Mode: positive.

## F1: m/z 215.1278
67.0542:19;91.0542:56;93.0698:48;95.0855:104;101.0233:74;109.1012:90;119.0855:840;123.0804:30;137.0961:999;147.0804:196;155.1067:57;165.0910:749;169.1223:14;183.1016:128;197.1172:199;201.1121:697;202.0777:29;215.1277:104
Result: The ion is C11H19O4+. tR 381 s.
Peak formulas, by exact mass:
  215.1277 precursor
  201.1121 C10H17O4+
  197.1172 C11H17O3+
  183.1016 C10H15O3+
  165.0910 C10H13O2+
  155.1067 C9H15O2+
  147.0804 C10H11O+
  137.0961 C9H13O+
  119.0855 C9H11+
  109.1012 C8H13+
  101.0233 C4H5O3+
  95.0855 C7H11+
  93.0698 C7H9+
  91.0542 C7H7+

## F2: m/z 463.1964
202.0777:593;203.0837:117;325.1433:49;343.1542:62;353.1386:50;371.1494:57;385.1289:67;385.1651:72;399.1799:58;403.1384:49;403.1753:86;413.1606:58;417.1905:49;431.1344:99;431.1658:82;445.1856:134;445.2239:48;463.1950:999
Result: Likely formula C24H30O9 ([M+H]+, ion C24H31O9+). tR 393 s.
Peak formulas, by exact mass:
  463.1950 precursor
  445.1856 C24H29O8+
  417.1905 C23H29O7+
  413.1606 C23H25O7+
  403.1753 C22H27O7+
  403.1384 C21H23O8+
  399.1799 C23H27O6+
  385.1651 C22H25O6+
  385.1289 C21H21O7+
  371.1494 C21H23O6+
  353.1386 C21H21O5+
  343.1542 C20H23O5+
  325.1433 C20H21O4+

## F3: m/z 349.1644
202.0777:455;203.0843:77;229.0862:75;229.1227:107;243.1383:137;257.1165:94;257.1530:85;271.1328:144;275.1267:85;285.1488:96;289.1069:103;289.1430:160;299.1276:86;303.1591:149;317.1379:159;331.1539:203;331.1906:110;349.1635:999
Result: The ion is C19H25O6+. tR 402 s.
Peak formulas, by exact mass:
  349.1635 precursor
  331.1539 C19H23O5+
  317.1379 C18H21O5+
  303.1591 C18H23O4+
  299.1276 C18H19O4+
  289.1430 C17H21O4+
  289.1069 C16H17O5+
  285.1488 C18H21O3+
  271.1328 C17H19O3+
  257.1530 C17H21O2+
  257.1165 C16H17O3+
  243.1383 C16H19O2+
  229.1227 C15H17O2+
  229.0862 C14H13O3+

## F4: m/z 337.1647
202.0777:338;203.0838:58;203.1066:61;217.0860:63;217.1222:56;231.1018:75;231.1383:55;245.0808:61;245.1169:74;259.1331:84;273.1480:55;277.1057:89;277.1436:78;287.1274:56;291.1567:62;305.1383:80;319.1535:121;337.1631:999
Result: Likely formula C18H24O6 ([M+H]+, ion C18H25O6+). tR 387 s.
Peak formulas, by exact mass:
  337.1631 precursor
  319.1535 C18H23O5+
  305.1383 C17H21O5+
  287.1274 C17H19O4+
  277.1436 C16H21O4+
  273.1480 C17H21O3+
  259.1331 C16H19O3+
  245.1169 C15H17O3+
  231.1383 C15H19O2+
  231.1018 C14H15O3+
  217.1222 C14H17O2+
  217.0860 C13H13O3+
  203.1066 C13H15O2+

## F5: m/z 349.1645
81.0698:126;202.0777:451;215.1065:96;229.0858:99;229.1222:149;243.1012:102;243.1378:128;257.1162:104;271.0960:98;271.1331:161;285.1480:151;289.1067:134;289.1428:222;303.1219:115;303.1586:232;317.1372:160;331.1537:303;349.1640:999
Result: The ion is C19H25O6+. tR 375 s.
Peak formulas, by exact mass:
  349.1640 precursor
  331.1537 C19H23O5+
  303.1586 C18H23O4+
  303.1219 C17H19O5+
  289.1428 C17H21O4+
  289.1067 C16H17O5+
  285.1480 C18H21O3+
  271.1331 C17H19O3+
  271.0960 C16H15O4+
  257.1162 C16H17O3+
  243.1378 C16H19O2+
  243.1012 C15H15O3+
  229.1222 C15H17O2+
  229.0858 C14H13O3+
  215.1065 C14H15O2+
  81.0698 C6H9+

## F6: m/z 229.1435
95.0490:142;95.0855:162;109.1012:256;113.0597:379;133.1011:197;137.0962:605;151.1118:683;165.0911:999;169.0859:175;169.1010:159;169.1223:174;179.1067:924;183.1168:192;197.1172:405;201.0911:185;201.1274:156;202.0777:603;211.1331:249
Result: Likely formula C12H20O4 ([M+H]+, ion C12H21O4+). tR 375 s.
Peak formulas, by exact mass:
  211.1331 C12H19O3+
  197.1172 C11H17O3+
  179.1067 C11H15O2+
  169.1223 C10H17O2+
  169.0859 C9H13O3+
  165.0911 C10H13O2+
  151.1118 C10H15O+
  137.0962 C9H13O+
  133.1011 C10H13+
  113.0597 C6H9O2+
  109.1012 C8H13+
  95.0855 C7H11+
  95.0490 C6H7O+

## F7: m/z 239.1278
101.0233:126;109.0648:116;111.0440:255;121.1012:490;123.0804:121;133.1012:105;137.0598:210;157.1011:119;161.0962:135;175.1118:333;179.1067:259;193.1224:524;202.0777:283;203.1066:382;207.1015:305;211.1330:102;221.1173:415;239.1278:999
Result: The ion is C13H19O4+. tR 387 s.
Peak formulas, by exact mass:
  239.1278 precursor
  221.1173 C13H17O3+
  211.1330 C12H19O3+
  207.1015 C12H15O3+
  203.1066 C13H15O2+
  193.1224 C12H17O2+
  179.1067 C11H15O2+
  175.1118 C12H15O+
  161.0962 C11H13O+
  157.1011 C12H13+
  137.0598 C8H9O2+
  133.1012 C10H13+
  121.1012 C9H13+
  111.0440 C6H7O2+
  109.0648 C7H9O+
  101.0233 C4H5O3+

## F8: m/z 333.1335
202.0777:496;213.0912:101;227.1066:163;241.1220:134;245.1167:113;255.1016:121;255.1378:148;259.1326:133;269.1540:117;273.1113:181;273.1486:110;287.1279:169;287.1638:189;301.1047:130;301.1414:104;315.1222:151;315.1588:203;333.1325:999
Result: The ion is C18H21O6+. tR 374 s.
Peak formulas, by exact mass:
  333.1325 precursor
  315.1222 C18H19O5+
  287.1279 C17H19O4+
  273.1113 C16H17O4+
  259.1326 C16H19O3+
  255.1378 C17H19O2+
  255.1016 C16H15O3+
  245.1167 C15H17O3+
  241.1220 C16H17O2+
  227.1066 C15H15O2+
  213.0912 C14H13O2+

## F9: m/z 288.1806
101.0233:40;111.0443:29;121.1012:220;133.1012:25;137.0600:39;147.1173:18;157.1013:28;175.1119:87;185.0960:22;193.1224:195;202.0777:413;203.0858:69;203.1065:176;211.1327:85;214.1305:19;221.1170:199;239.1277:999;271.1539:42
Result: Likely formula C14H22O5 ([M+NH4]+, ion C14H26NO5+). tR 387 s.
Peak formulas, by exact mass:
  271.1539 C14H23O5+
  239.1277 C13H19O4+
  221.1170 C13H17O3+
  211.1327 C12H19O3+
  203.1065 C13H15O2+
  193.1224 C12H17O2+
  175.1119 C12H15O+
  121.1012 C9H13+

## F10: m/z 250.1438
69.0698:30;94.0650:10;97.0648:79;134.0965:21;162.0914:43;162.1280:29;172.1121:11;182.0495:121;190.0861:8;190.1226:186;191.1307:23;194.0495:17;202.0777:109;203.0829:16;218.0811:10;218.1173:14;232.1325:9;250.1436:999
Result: The ion is C14H20NO3+. tR 394 s.
Peak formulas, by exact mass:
  250.1436 precursor
  232.1325 C14H18NO2+
  218.1173 C13H16NO2+
  191.1307 C12H17NO+•
  190.1226 C12H16NO+
  190.0861 C11H12NO2+
  172.1121 C12H14N+
  162.1280 C11H16N+
  162.0914 C10H12NO+
  134.0965 C9H12N+
  97.0648 C6H9O+
  94.0650 C6H8N+
  69.0698 C5H9+

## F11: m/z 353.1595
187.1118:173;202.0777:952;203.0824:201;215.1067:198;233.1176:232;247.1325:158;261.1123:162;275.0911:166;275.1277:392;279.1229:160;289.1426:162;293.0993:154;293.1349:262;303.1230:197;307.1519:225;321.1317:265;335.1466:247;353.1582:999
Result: Likely formula C18H24O7 ([M+H]+, ion C18H25O7+). tR 376 s.
Peak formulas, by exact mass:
  353.1582 precursor
  303.1230 C17H19O5+
  289.1426 C17H21O4+
  279.1229 C15H19O5+
  275.1277 C16H19O4+
  275.0911 C15H15O5+
  261.1123 C15H17O4+
  247.1325 C15H19O3+
  233.1176 C14H17O3+
  215.1067 C14H15O2+
  187.1118 C13H15O+

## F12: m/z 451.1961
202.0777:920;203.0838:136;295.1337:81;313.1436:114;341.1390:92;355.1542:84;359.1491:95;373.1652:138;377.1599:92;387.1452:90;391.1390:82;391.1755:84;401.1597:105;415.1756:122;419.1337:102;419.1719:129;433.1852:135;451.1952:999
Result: The ion is C23H31O9+. tR 401 s.
Peak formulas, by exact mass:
  451.1952 precursor
  433.1852 C23H29O8+
  415.1756 C23H27O7+
  401.1597 C22H25O7+
  391.1755 C21H27O7+
  391.1390 C20H23O8+
  377.1599 C20H25O7+
  373.1652 C21H25O6+
  359.1491 C20H23O6+
  355.1542 C21H23O5+
  341.1390 C20H21O5+
  313.1436 C19H21O4+

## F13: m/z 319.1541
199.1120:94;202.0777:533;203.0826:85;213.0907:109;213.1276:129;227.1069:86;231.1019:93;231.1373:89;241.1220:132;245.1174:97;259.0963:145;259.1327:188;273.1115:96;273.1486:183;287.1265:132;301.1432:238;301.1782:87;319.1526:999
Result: The ion is C18H23O5+. tR 394 s.
Peak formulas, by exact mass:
  319.1526 precursor
  301.1432 C18H21O4+
  273.1486 C17H21O3+
  273.1115 C16H17O4+
  259.1327 C16H19O3+
  259.0963 C15H15O4+
  245.1174 C15H17O3+
  241.1220 C16H17O2+
  231.1373 C15H19O2+
  231.1019 C14H15O3+
  227.1069 C15H15O2+
  213.1276 C15H17O+
  213.0907 C14H13O2+
  199.1120 C14H15O+

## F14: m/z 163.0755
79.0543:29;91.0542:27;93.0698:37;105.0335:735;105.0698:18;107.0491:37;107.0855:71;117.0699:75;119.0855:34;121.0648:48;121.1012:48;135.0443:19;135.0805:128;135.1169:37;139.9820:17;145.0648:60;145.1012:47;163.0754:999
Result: The ion is C10H11O2+. tR 398 s.
Peak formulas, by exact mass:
  163.0754 precursor
  145.0648 C10H9O+
  135.0805 C9H11O+
  121.0648 C8H9O+
  119.0855 C9H11+
  117.0699 C9H9+
  107.0855 C8H11+
  107.0491 C7H7O+
  105.0335 C7H5O+
  93.0698 C7H9+

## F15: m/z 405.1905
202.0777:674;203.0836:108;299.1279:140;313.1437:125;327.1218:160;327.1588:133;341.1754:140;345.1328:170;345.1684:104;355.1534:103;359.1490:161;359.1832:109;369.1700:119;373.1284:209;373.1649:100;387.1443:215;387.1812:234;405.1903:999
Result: Likely formula C22H28O7 ([M+H]+, ion C22H29O7+). tR 376 s.
Peak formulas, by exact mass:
  405.1903 precursor
  387.1812 C22H27O6+
  373.1649 C21H25O6+
  369.1700 C22H25O5+
  359.1490 C20H23O6+
  355.1534 C21H23O5+
  345.1328 C19H21O6+
  341.1754 C21H25O4+
  327.1588 C20H23O4+
  327.1218 C19H19O5+
  313.1437 C19H21O4+
  299.1279 C18H19O4+

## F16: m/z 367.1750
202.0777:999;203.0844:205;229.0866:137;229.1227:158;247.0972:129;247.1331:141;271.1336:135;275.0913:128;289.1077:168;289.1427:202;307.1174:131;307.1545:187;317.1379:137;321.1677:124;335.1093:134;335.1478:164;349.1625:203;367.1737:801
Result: Likely formula C19H26O7 ([M+H]+, ion C19H27O7+). tR 402 s.
Peak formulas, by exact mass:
  367.1737 precursor
  317.1379 C18H21O5+
  307.1545 C17H23O5+
  307.1174 C16H19O6+
  289.1427 C17H21O4+
  289.1077 C16H17O5+
  271.1336 C17H19O3+
  247.1331 C15H19O3+
  247.0972 C14H15O4+
  229.1227 C15H17O2+
Candidates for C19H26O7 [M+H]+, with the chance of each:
  COC(=O)C1(O)C(=O)C2(CC=C(C)C)CC(O)C(C)(C)OC2=C1C(C)=O: 14%
  none of these: 86%

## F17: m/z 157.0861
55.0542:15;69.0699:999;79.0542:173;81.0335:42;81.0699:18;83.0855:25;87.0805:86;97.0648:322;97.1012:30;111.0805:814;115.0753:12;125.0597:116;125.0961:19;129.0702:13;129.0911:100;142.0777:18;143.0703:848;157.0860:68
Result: The ion is C8H13O3+. Possibly formed in the source. tR 394 s.
Peak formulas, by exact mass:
  157.0860 precursor
  143.0703 C7H11O3+
  129.0911 C7H13O2+
  125.0597 C7H9O2+
  111.0805 C7H11O+
  97.0648 C6H9O+
  87.0805 C5H11O+
  81.0335 C5H5O+
  79.0542 C6H7+
  69.0699 C5H9+

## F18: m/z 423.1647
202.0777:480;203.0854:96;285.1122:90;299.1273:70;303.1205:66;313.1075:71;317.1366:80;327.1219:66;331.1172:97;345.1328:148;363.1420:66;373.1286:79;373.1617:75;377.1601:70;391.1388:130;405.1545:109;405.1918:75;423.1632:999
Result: Likely formula C21H26O9 ([M+H]+, ion C21H27O9+). tR 377 s.
Peak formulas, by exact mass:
  423.1632 precursor
  405.1545 C21H25O8+
  391.1388 C20H23O8+
  377.1601 C20H25O7+
  373.1286 C20H21O7+
  345.1328 C19H21O6+
  331.1172 C18H19O6+
  327.1219 C19H19O5+
  313.1075 C18H17O5+
  299.1273 C18H19O4+
  285.1122 C17H17O4+

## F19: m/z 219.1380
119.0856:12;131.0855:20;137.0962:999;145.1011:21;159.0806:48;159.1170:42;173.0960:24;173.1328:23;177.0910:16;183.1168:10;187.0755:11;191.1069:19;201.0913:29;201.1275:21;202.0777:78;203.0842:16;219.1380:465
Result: The ion is C14H19O2+. tR 381 s.
Peak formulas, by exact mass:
  219.1380 precursor
  159.1170 C12H15+
  159.0806 C11H11O+
  137.0962 C9H13O+

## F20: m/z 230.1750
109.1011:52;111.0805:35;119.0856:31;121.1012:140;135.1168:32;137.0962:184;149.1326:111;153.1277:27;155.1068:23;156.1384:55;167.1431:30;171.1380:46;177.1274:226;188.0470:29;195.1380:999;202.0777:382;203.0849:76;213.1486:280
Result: Likely formula C12H20O3 ([M+NH4]+, ion C12H24NO3+). Class: Lactones. tR 379 s.
Peak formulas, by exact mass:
  213.1486 C12H21O3+
  195.1380 C12H19O2+
  177.1274 C12H17O+
  171.1380 C10H19O2+
  156.1384 C9H18NO+
  149.1326 C11H17+
  137.0962 C9H13O+
  121.1012 C9H13+
  109.1011 C8H13+

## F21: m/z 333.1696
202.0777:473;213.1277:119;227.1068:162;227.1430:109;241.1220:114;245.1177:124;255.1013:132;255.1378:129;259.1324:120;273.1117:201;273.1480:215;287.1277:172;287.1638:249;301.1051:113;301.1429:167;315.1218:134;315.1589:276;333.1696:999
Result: The ion is C19H25O5+. tR 390 s.
Peak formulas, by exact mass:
  333.1696 precursor
  315.1589 C19H23O4+
  301.1429 C18H21O4+
  287.1638 C18H23O3+
  287.1277 C17H19O4+
  273.1480 C17H21O3+
  273.1117 C16H17O4+
  259.1324 C16H19O3+
  255.1378 C17H19O2+
  255.1013 C16H15O3+
  245.1177 C15H17O3+
  241.1220 C16H17O2+
  227.1430 C16H19O+
  227.1068 C15H15O2+
  213.1277 C15H17O+

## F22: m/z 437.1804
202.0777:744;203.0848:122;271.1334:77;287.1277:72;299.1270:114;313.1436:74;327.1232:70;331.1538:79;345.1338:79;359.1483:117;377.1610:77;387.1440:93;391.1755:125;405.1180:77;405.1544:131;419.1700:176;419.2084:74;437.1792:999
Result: The ion is C22H29O9+. tR 380 s.
Peak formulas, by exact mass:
  437.1792 precursor
  419.1700 C22H27O8+
  405.1544 C21H25O8+
  391.1755 C21H27O7+
  387.1440 C21H23O7+
  359.1483 C20H23O6+
  345.1338 C19H21O6+
  331.1538 C19H23O5+
  327.1232 C19H19O5+
  313.1436 C19H21O4+
  299.1270 C18H19O4+
  287.1277 C17H19O4+
  271.1334 C17H19O3+

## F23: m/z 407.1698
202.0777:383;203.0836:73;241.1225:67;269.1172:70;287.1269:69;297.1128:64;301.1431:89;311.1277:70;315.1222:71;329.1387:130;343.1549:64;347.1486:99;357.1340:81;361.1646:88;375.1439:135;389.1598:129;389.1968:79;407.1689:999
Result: Likely formula C21H26O8 ([M+H]+, ion C21H27O8+). tR 378 s.
Peak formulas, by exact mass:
  407.1689 precursor
  389.1598 C21H25O7+
  375.1439 C20H23O7+
  361.1646 C20H25O6+
  357.1340 C20H21O6+
  347.1486 C19H23O6+
  343.1549 C20H23O5+
  329.1387 C19H21O5+
  315.1222 C18H19O5+
  311.1277 C19H19O4+
  301.1431 C18H21O4+
  297.1128 C18H17O4+
  287.1269 C17H19O4+
  269.1172 C17H17O3+
  241.1225 C16H17O2+

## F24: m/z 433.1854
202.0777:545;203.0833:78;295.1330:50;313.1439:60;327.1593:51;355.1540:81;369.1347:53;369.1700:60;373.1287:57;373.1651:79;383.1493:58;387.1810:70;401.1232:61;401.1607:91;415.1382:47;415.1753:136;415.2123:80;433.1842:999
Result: Likely formula C23H28O8 ([M+H]+, ion C23H29O8+). tR 398 s.
Peak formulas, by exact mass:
  433.1842 precursor
  415.1753 C23H27O7+
  387.1810 C22H27O6+
  383.1493 C22H23O6+
  373.1651 C21H25O6+
  373.1287 C20H21O7+
  369.1700 C22H25O5+
  355.1540 C21H23O5+
  327.1593 C20H23O4+
  313.1439 C19H21O4+
  295.1330 C19H19O3+

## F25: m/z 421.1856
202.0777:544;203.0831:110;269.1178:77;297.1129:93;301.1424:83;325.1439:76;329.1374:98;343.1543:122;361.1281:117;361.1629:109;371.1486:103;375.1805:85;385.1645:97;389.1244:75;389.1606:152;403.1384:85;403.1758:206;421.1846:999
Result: Likely formula C22H28O8 ([M+H]+, ion C22H29O8+). tR 387 s.
Peak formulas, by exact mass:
  421.1846 precursor
  403.1758 C22H27O7+
  385.1645 C22H25O6+
  375.1805 C21H27O6+
  371.1486 C21H23O6+
  361.1281 C19H21O7+
  343.1543 C20H23O5+
  329.1374 C19H21O5+
  325.1439 C20H21O4+
  301.1424 C18H21O4+
  269.1178 C17H17O3+

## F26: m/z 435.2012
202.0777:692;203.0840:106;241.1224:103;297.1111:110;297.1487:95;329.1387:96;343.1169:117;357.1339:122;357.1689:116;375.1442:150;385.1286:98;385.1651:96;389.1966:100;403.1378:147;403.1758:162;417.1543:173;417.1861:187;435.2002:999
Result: The ion is C23H31O8+. tR 390 s.
Peak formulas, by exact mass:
  435.2002 precursor
  403.1758 C22H27O7+
  389.1966 C22H29O6+
  385.1651 C22H25O6+
  375.1442 C20H23O7+
  357.1689 C21H25O5+
  357.1339 C20H21O6+
  329.1387 C19H21O5+
  297.1487 C19H21O3+
  241.1224 C16H17O2+

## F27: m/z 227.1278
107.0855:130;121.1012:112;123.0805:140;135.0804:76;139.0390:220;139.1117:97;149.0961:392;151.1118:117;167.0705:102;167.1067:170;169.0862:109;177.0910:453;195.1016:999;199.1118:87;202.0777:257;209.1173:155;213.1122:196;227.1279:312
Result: Likely formula C12H18O4 ([M+H]+, ion C12H19O4+). tR 391 s.
Peak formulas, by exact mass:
  227.1279 precursor
  213.1122 C11H17O4+
  209.1173 C12H17O3+
  195.1016 C11H15O3+
  177.0910 C11H13O2+
  169.0862 C9H13O3+
  167.1067 C10H15O2+
  167.0705 C9H11O3+
  151.1118 C10H15O+
  149.0961 C10H13O+
  139.1117 C9H15O+
  139.0390 C7H7O3+
  135.0804 C9H11O+
  121.1012 C9H13+
  107.0855 C8H11+

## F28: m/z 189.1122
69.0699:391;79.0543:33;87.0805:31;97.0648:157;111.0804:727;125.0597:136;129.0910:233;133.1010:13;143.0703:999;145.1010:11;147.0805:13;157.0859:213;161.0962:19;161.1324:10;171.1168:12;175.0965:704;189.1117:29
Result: Likely formula C9H16O4 ([M+H]+, ion C9H17O4+). tR 395 s.
Peak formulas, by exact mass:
  189.1117 precursor
  175.0965 C8H15O4+
  157.0859 C8H13O3+
  143.0703 C7H11O3+
  129.0910 C7H13O2+
  125.0597 C7H9O2+
  111.0804 C7H11O+
  97.0648 C6H9O+
  69.0699 C5H9+

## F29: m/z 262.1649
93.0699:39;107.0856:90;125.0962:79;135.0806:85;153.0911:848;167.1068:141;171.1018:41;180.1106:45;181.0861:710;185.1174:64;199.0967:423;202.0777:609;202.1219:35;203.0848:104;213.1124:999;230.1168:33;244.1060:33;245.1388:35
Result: The ion is C12H24NO5+. tR 401 s.
Peak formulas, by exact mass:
  213.1124 C11H17O4+
  199.0967 C10H15O4+
  185.1174 C10H17O3+
  181.0861 C10H13O3+
  171.1018 C9H15O3+
  167.1068 C10H15O2+
  153.0911 C9H13O2+
  135.0806 C9H11O+
  125.0962 C8H13O+
  107.0856 C8H11+

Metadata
Listed for the study as a whole: Synechococcus, environmental samples
Mass spectrometer: Orbitrap Exploris 480
Preparation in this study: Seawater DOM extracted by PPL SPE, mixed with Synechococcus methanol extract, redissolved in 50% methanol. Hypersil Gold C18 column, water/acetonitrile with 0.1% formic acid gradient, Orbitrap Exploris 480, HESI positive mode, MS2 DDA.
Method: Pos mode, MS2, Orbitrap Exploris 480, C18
Material: DOM extract with low algal extract (5 ug)
Dataset: DOM Interlab Ring Trial LCMS - Lab 26
Repository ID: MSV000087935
